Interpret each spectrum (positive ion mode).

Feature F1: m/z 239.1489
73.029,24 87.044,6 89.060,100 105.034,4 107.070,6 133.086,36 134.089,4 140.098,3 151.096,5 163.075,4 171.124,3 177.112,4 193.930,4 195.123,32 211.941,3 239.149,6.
The ion is C10H23O6+. Class: Organooxygen compounds. (p = 1.00). Eluted at 0.1 min.
Assigned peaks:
  m/z 73.029 C3H5O2+
  m/z 87.044 C4H7O2+
  m/z 89.060 C4H9O2+
  m/z 107.070 C4H11O3+
  m/z 133.086 C6H13O3+
  m/z 151.096 C6H15O4+ loss of C4H8O2
  m/z 195.123 C8H19O5+ loss of C2H4O
  m/z 239.149 C10H23O6+ precursor

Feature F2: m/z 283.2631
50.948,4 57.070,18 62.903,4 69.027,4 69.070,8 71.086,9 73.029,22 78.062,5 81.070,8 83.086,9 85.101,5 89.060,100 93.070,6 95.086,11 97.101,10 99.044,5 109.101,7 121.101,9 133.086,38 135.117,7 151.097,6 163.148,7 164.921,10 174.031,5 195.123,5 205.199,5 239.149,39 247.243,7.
The ion is C18H35O2+. (p = 1.00). Eluted at 0.1 min.
Assigned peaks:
  m/z 57.070 C4H9+
  m/z 69.070 C5H9+
  m/z 71.086 C5H11+
  m/z 73.029 C3H5O2+
  m/z 81.070 C6H9+
  m/z 83.086 C6H11+
  m/z 85.101 C6H13+
  m/z 93.070 C7H9+
  m/z 95.086 C7H11+
  m/z 97.101 C7H13+
  m/z 99.044 C5H7O2+
  m/z 109.101 C8H13+
  m/z 121.101 C9H13+
  m/z 135.117 C10H15+
  m/z 247.243 C18H31+ loss of 2 H2O

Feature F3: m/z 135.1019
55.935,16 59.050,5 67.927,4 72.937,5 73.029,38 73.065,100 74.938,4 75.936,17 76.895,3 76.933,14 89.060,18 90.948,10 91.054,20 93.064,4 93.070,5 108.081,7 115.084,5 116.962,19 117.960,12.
C6H15O3+; most likely C6H14O3 as [M+H]+. No structure assigned. Class: Organooxygen compounds. (p = 0.93). Eluted at 0.2 min.
Structure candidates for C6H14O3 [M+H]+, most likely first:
  2-(2-Ethoxyethoxy)ethanol, CCOCCOCCO, p=0.38
  other, p=0.62
Assigned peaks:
  m/z 59.050 C3H7O+ loss of C3H8O2
  m/z 73.029 C3H5O2+ loss of C3H10O
  m/z 73.065 C4H9O+ loss of C2H6O2
  m/z 89.060 C4H9O2+ loss of C2H6O

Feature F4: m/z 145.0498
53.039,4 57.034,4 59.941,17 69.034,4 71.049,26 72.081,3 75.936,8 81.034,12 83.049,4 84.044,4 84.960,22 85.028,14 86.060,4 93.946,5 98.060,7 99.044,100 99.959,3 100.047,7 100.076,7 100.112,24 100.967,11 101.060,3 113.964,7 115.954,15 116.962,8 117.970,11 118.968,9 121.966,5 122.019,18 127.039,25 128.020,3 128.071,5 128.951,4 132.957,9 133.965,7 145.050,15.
The ion is C6H9O4+. (p = 1.00). Eluted at 0.3 min.
Assigned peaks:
  m/z 57.034 C3H5O+ loss of C3H4O3
  m/z 69.034 C4H5O+ loss of C2H4O3
  m/z 71.049 C4H7O+ loss of C2H2O3
  m/z 81.034 C5H5O+ loss of CH2O2 + H2O
  m/z 83.049 C5H7O+ loss of CH2O3
  m/z 85.028 C4H5O2+ loss of C2H4O2
  m/z 99.044 C5H7O2+ loss of CH2O2
  m/z 127.039 C6H7O3+ loss of H2O
  m/z 145.050 C6H9O4+ precursor

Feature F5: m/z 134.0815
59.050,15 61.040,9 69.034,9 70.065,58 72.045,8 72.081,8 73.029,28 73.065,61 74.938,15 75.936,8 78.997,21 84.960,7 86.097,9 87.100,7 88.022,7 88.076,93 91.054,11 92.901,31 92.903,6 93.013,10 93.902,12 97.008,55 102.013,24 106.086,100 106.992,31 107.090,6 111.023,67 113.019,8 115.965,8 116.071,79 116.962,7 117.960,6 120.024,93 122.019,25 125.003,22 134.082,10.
C5H12NO3+; most likely C5H11NO3 as [M+H]+. No structure assigned. (p = 0.94). Eluted at 0.3 min.
Structure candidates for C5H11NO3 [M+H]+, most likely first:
  N,N-Bis(2-hydroxyethyl)formamide, O=CN(CCO)CCO, p=0.12
  other, p=0.88
Assigned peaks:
  m/z 59.050 C3H7O+ loss of C2H5NO2
  m/z 69.034 C4H5O+ loss of CH7NO2
  m/z 70.065 C4H8N+ loss of CH2O2 + H2O
  m/z 72.045 C3H6NO+ loss of C2H6O2
  m/z 72.081 C4H10N+ loss of CH2O3
  m/z 73.029 C3H5O2+ loss of C2H7NO
  m/z 73.065 C4H9O+ loss of CH3NO2
  m/z 88.076 C4H10NO+ loss of CH2O2
  m/z 106.086 C4H12NO2+ loss of CO
  m/z 116.071 C5H10NO2+ loss of H2O
  m/z 134.082 C5H12NO3+ precursor

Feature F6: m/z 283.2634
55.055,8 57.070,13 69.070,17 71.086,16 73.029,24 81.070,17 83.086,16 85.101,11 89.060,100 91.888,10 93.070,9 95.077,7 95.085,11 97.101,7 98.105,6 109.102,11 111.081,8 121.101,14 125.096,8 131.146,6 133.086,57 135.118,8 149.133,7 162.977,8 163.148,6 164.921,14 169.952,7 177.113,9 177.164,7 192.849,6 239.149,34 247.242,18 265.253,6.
The ion is C18H35O2+. (p = 1.00). Eluted at 0.5 min.
Assigned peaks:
  m/z 55.055 C4H7+
  m/z 57.070 C4H9+
  m/z 69.070 C5H9+
  m/z 71.086 C5H11+
  m/z 73.029 C3H5O2+
  m/z 81.070 C6H9+
  m/z 83.086 C6H11+
  m/z 85.101 C6H13+
  m/z 93.070 C7H9+
  m/z 95.085 C7H11+
  m/z 97.101 C7H13+
  m/z 109.102 C8H13+
  m/z 111.081 C7H11O+
  m/z 121.101 C9H13+
  m/z 125.096 C8H13O+
  m/z 135.118 C10H15+
  m/z 149.133 C11H17+
  m/z 247.242 C18H31+ loss of 2 H2O
  m/z 265.253 C18H33O+ loss of H2O

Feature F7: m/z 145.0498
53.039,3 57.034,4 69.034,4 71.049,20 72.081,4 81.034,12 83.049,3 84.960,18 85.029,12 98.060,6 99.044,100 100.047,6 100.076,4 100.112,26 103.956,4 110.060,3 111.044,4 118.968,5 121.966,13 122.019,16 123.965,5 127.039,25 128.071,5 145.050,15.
The ion is C6H9O4+. (p = 1.00). Eluted at 0.6 min.
Assigned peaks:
  m/z 57.034 C3H5O+ loss of C3H4O3
  m/z 71.049 C4H7O+ loss of C2H2O3
  m/z 81.034 C5H5O+ loss of CH2O2 + H2O
  m/z 85.029 C4H5O2+ loss of C2H4O2
  m/z 99.044 C5H7O2+ loss of CH2O2
  m/z 127.039 C6H7O3+ loss of H2O
  m/z 145.050 C6H9O4+ precursor

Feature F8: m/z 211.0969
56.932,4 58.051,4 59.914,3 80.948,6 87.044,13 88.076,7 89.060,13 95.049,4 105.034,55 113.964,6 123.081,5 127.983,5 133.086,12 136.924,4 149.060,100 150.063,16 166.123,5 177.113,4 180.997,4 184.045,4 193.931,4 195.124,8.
C11H15O4+; most likely C11H14O4 as [M+H]+. No structure assigned. Class: Benzene and substituted derivatives. (p = 0.94). Eluted at 1.8 min.
Structure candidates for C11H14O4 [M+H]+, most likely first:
  2-(2-Hydroxyethoxy)ethyl benzoate, O=C(OCCOCCO)c1ccccc1, p=0.57
  other, p=0.43
Assigned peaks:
  m/z 87.044 C4H7O2+
  m/z 89.060 C4H9O2+
  m/z 95.049 C6H7O+
  m/z 105.034 C7H5O+
  m/z 123.081 C8H11O+ loss of C3H4O3
  m/z 149.060 C9H9O2+ loss of C2H6O2

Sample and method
Organism: Homo sapiens
Instrument: Q Exactive
Study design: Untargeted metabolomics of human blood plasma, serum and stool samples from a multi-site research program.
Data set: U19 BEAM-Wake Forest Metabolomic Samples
